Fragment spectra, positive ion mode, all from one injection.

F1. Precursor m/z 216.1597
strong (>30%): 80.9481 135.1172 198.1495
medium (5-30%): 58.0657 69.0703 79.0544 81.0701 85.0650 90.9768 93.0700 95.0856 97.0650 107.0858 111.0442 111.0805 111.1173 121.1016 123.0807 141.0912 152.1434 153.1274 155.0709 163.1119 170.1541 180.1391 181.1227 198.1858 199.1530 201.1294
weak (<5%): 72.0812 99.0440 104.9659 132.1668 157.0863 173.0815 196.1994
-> Main product ions: 198.1495 C11H20NO2+, 152.1434 C10H18N+, 135.1172 C10H15+, 107.0858 C8H11+. The ion is C11H22NO3+. It comes off at 3.2 min.

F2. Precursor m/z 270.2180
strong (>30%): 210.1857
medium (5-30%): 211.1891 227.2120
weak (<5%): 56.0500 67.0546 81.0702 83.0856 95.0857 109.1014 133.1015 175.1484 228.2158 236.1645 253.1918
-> C14H28N3O2+; most likely C14H27N3O2 as [M+H]+. No structure assigned. It comes off at 3.3 min.

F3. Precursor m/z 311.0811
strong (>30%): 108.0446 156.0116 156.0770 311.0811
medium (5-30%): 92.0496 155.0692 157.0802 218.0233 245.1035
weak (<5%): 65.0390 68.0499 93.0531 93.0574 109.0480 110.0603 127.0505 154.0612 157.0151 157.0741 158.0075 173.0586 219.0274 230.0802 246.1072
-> Fragment formulas: 156.0770 C6H10N3O2+, 156.0116 C6H6NO2S+, 108.0446 C6H6NO+. [M+H]+, C12H14N4O4S, COc1cc(NS(=O)(=O)c2ccc(N)cc2)nc(OC)n1, Sulfadimethoxine [level 2] The isomer Sulfadoxine (COc1ncnc(NS(=O)(=O)c2ccc(N)cc2)c1OC) fits about as well. Belongs to Benzenoids / Benzene and substituted derivatives. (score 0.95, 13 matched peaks). It comes off at 3.4 min.

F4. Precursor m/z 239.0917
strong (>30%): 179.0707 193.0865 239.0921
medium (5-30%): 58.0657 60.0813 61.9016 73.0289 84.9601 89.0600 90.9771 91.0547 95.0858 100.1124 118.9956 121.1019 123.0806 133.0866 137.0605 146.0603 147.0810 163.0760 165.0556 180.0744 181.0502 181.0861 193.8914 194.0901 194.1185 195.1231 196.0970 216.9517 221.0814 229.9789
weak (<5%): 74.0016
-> Fragments: 193.0865 C11H13O3+, 179.0707 C10H11O3+, 123.0806 C8H11O+. C12H15O5+; most likely C12H14O5 as [M+H]+. No structure assigned. It comes off at 3.5 min.

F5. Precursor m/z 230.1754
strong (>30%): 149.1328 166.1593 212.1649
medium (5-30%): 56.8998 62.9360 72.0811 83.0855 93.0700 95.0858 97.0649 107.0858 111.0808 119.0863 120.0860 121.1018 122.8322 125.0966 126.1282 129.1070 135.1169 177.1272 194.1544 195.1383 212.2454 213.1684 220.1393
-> Main product ions: 212.1649 C12H22NO2+, 195.1383 C12H19O2+, 166.1593 C11H20N+, 149.1328 C11H17+, 107.0858 C8H11+, 93.0700 C7H9+. The ion is C12H24NO3+. It comes off at 3.6 min.

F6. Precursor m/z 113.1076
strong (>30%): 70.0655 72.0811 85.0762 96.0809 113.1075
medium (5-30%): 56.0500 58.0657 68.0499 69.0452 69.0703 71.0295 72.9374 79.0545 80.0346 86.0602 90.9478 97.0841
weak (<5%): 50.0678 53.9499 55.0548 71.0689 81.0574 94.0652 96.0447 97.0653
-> Fragment formulas: 96.0809 C6H10N+, 85.0762 C4H9N2+, 70.0655 C4H8N+. The ion is C6H13N2+. It comes off at 3.6 min.

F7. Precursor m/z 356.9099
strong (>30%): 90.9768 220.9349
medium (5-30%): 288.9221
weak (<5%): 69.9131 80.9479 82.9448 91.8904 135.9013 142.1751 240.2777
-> Not annotated. It comes off at 3.8 min.

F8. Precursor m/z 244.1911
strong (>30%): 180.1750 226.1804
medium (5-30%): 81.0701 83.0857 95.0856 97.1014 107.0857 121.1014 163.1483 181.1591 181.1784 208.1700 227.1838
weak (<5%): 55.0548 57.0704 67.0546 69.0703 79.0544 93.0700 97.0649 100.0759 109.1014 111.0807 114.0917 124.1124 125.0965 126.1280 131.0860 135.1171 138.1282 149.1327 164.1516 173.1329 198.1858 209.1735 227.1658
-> Fragments: 226.1804 C13H24NO2+, 180.1750 C12H22N+. C13H26NO3+; most likely C13H25NO3 as [M+H]+. No structure assigned. Class: Fatty Acyls. It comes off at 3.8 min.
Possible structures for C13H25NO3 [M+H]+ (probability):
  13-amino-13-oxotridecanoic acid, NC(=O)CCCCCCCCCCCC(=O)O (in silico) (0.21)
  none of these (0.79)

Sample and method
Source: Homo sapiens
Mass spectrometer: Q Exactive
Material: serum
Dataset: U19 T1000 Serum Untargeted Metabolomics
